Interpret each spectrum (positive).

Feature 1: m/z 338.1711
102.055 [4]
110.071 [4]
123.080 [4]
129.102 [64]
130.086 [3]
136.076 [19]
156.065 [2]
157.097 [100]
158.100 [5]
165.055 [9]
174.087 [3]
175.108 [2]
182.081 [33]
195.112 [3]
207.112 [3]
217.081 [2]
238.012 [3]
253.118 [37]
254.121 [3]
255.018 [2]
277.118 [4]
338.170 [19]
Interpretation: Ion C16H24N3O5+, likely [M+H]+ of C16H23N3O5; structure open. Observed at 0.7 min.
Chance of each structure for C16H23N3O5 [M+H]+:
  0.45 Val-Gly-Tyr, CC(C)C(N)C(=O)NCC(=O)NC(Cc1ccc(O)cc1)C(=O)O
  0.13 Gly-Val-Tyr, CC(C)C(NC(=O)CN)C(=O)NC(Cc1ccc(O)cc1)C(=O)O
  0.42 not listed

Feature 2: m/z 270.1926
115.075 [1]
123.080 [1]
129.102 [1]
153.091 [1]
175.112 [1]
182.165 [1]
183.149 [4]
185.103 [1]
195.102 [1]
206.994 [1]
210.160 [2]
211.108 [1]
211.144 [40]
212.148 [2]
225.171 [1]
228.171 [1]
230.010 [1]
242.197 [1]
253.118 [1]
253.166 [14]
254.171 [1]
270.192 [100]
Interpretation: Ion C12H24N5O2+, likely [M+H]+ of C12H23N5O2; structure open. Class: Carboxylic acids and derivatives. Observed at 0.7 min.
Chance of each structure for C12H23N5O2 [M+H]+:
  0.43 cyclo(L-Leu-Arg), CC(C)CC1NC(=O)C(CCCNC(=N)N)NC1=O
  0.04 CCC(C)C1NC(=O)C(CCCNC(=N)N)NC1=O (in silico)
  0.53 not listed

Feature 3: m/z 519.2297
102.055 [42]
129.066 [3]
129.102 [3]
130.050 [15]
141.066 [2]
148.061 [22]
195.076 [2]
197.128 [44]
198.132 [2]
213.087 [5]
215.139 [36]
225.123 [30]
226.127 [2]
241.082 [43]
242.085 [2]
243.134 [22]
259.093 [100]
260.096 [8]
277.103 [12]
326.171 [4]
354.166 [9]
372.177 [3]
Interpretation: Main product ions: 259.093 C10H15N2O6+, 241.082 C10H13N2O5+, 225.123 C11H17N2O3+, 215.139 C10H19N2O3+, 197.128 C10H17N2O2+, 102.055 C4H8NO2+. Ion C21H35N4O11+, likely [M+H]+ of C21H34N4O11; structure open. Class: Polypeptides. Observed at 0.8 min.
Chance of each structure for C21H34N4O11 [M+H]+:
  0.15 CC(C)CC(NC(=O)C(N)CCC(=O)O)C(=O)NC(CCC(=O)O)C(=O)NC(CCC(=O)O)C(=O)O (in silico)
  0.85 not listed

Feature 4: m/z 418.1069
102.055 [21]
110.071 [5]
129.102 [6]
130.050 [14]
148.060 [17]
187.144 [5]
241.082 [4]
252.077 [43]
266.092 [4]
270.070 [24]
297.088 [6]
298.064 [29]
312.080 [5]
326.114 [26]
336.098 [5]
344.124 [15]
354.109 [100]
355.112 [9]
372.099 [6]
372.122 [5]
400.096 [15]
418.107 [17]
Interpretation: Fragments: 354.109 C18H16N3O5+, 298.064 C15H12N3O2S+, 252.077 C14H10N3O2+. Formula C19H19N3O6S ([M+H]+), rings plus double bonds: 12. No structure assigned. Observed at 0.8 min.

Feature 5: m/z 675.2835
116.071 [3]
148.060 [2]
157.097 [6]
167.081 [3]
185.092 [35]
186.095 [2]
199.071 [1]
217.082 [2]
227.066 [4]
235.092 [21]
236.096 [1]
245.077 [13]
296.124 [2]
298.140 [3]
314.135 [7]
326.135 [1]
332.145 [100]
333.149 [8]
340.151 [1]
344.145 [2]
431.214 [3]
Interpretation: Fragment formulas: 314.135 C13H20N3O6+, 235.092 C8H15N2O6+, 185.092 C8H13N2O3+, 157.097 C7H13N2O2+. Ion C27H43N6O14+, likely [M+H]+ of C27H42N6O14; structure open. Class: Polypeptides. Observed at 1.1 min.

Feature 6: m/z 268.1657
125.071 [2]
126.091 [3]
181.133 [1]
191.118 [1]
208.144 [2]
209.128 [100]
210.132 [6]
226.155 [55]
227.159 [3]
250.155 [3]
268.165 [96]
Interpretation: Fragment formulas: 226.155 C11H20N3O2+, 209.128 C11H17N2O2+. Ion C13H22N3O3+, likely [M+H]+ of C13H21N3O3; structure open. Class: Carboxylic acids and derivatives. Observed at 1.2 min.
Chance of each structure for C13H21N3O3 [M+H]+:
  0.21 CC(=O)NCCCCC1NC(=O)C2CCCN2C1=O (in silico)
  0.79 not listed

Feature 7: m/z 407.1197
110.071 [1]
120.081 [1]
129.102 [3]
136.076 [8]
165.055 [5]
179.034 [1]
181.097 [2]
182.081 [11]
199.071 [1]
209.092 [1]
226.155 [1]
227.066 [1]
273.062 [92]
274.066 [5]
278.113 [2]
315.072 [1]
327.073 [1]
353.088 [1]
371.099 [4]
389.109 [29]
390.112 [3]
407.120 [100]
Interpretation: Fragments: 389.109 C17H17N4O7+, 182.081 C9H12NO3+, 165.055 C9H9O3+, 136.076 C8H10NO+. Ion C17H19N4O8+, likely [M+H]+ of C17H18N4O8; structure open. Class: Pteridines and derivatives. Observed at 1.5 min.
Chance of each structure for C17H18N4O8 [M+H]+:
  0.13 O=c1[nH]c(=O)c2nc(-c3ccc(O)cc3)c(=O)n(CC(O)C(O)C(O)CO)c2[nH]1
  0.87 not listed

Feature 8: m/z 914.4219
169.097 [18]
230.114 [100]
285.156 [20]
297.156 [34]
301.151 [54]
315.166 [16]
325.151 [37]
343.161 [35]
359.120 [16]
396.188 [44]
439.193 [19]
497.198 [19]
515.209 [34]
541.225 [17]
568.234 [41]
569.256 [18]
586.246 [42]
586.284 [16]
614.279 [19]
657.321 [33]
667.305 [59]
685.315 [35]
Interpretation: Unassigned. Observed at 1.5 min.

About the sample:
Source: Streptomyces sp.
MS platform: Q Exactive
Sample: method: C18 reversed phase, positive mode DDA, Q Exactive; medium: ISP-2 agar; time: 14 days; material: culture extract; extract: methanol
Title: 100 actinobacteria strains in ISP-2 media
